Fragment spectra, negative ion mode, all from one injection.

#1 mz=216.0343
strong (>30%): 216.034 [C8H10NO4S- precursor]
weak (<5%): 79.957 80.965 [HO3S-] 136.040 [C7H6NO2-] 136.077 [C8H10NO-] 201.010 [C7H7NO4S-•]
Composition C8H10NO4S-; not identified further. Energy setting: 15.

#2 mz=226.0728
strong (>30%): 99.009 [C4H3O3-] 226.072 [C10H12NO5- precursor]
medium (5-30%): 98.025 [C4H4NO2-] 113.024 [C5H5O3-] 128.035 [C5H6NO3-] 180.913 196.062 [C9H10NO4-]
weak (<5%): 96.045 [C5H6NO-] 126.056 [C6H8NO2-] 135.902
Ion formula probably C10H12NO5-. Energy setting: 10.

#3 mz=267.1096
strong (>30%): 267.109 [C10H19O8- precursor]
medium (5-30%): 83.014 [C4H3O2-] 91.040 [C3H7O3-] 101.024 [C4H5O3-] 175.061 [C7H11O5-]
weak (<5%): 89.024 [C3H5O3-] 96.960 120.012 147.066 [C6H11O4-] 151.984 220.990 237.041 249.049
Composition C10H19O8-; not identified further. Energy setting: 10.

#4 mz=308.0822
strong (>30%): 162.023 [C5H8NO3S-]
medium (5-30%): 74.991 [C2H3OS-] 84.045 [C4H6NO-] 179.038 [C6H11O4S-]
weak (<5%): 127.040 [C6H7O3-] 156.886
Composition C11H18NO7S-; not identified further. Class: Carboxylic acids and derivatives. Energy setting: 25.

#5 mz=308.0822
strong (>30%): 162.023 [C5H8NO3S-]
medium (5-30%): 161.987 [C4H4NO4S-] 179.038 [C6H11O4S-]
Composition C11H18NO7S-; not identified further. Class: Carboxylic acids and derivatives. Energy setting: 20.

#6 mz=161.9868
strong (>30%): 82.030 [C4H4NO-] 161.987 [C4H4NO4S- precursor]
C4H4NO4S-; most likely C4H5NO4S as [M-H]-. No structure assigned. Energy setting: 15.
Structure candidates for C4H5NO4S [M-H]-, most likely first: 0.22 Acesulfame, CC1=CC(=O)NS(=O)(=O)O1; 0.78 none of these

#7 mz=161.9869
strong (>30%): 82.030 [C4H4NO-] 161.987 [C4H4NO4S- precursor]
C4H4NO4S-; most likely C4H5NO4S as [M-H]-. No structure assigned. Energy setting: 10.
Structure candidates for C4H5NO4S [M-H]-, most likely first: 0.22 Acesulfame, CC1=CC(=O)NS(=O)(=O)O1; 0.78 none of these

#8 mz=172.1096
strong (>30%): 83.061 [C4H7N2-]
medium (5-30%): 86.072 [C3H8N3-] 127.051 [C5H7N2O2-]
weak (<5%): 85.029 [C4H5O2-]
C7H14N3O2-; most likely C7H15N3O2 as [M-H]-. No structure assigned. Class: Carboxylic acids and derivatives. Energy setting: 25.
Structure candidates for C7H15N3O2 [M-H]-, most likely first: 0.42 4-[[amino(dimethylamino)methylidene]amino]butanoic acid, CN(C)C(N)=NCCCC(=O)O; 0.58 none of these

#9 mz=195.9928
strong (>30%): 95.976 121.955 [CNO4S-] 195.992 [C4H6NO6S- precursor]
medium (5-30%): 96.960 [HO4S-]
weak (<5%): 160.842
Composition C4H6NO6S-; not identified further. Energy setting: 15.

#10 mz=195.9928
strong (>30%): 195.992 [C4H6NO6S- precursor]
medium (5-30%): 95.976 121.955 [CNO4S-]
weak (<5%): 96.960 [HO4S-] 110.025 124.040
Composition C4H6NO6S-; not identified further. Energy setting: 10.

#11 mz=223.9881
strong (>30%): 95.976 121.955 [CNO4S-] 179.997 [C4H6NO5S-] 223.987 [C5H6NO7S- precursor]
medium (5-30%): 96.960 [HO4S-] 100.040 [C4H6NO2-] 144.030 [C5H6NO4-] 195.992 [C4H6NO6S-]
weak (<5%): 152.002 [C3H6NO4S-] 163.982 [C3H2NO7-]
Best formula C5H7NO7S as [M-H]-; not identified further. Energy setting: 15.

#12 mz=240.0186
strong (>30%): 124.007 [C2H6NO3S-]
medium (5-30%): 240.018 [C6H10NO7S- precursor]
C6H10NO7S-; most likely C6H11NO7S as [M-H]-. No structure assigned. Class: Fatty Acyls. Energy setting: 20.
Structure candidates for C6H11NO7S [M-H]-, most likely first: 0.15 O=C(CC(O)C(=O)O)NCCS(=O)(=O)O (in silico); 0.06 2-(2-sulfoethylamino)butanedioic acid, O=C(O)CC(NCCS(=O)(=O)O)C(=O)O; 0.05 O=C(O)CC(O)C(=O)NCCS(=O)(=O)O (in silico); 0.74 none of these

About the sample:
Species named by the depositors: Homo sapiens
Project: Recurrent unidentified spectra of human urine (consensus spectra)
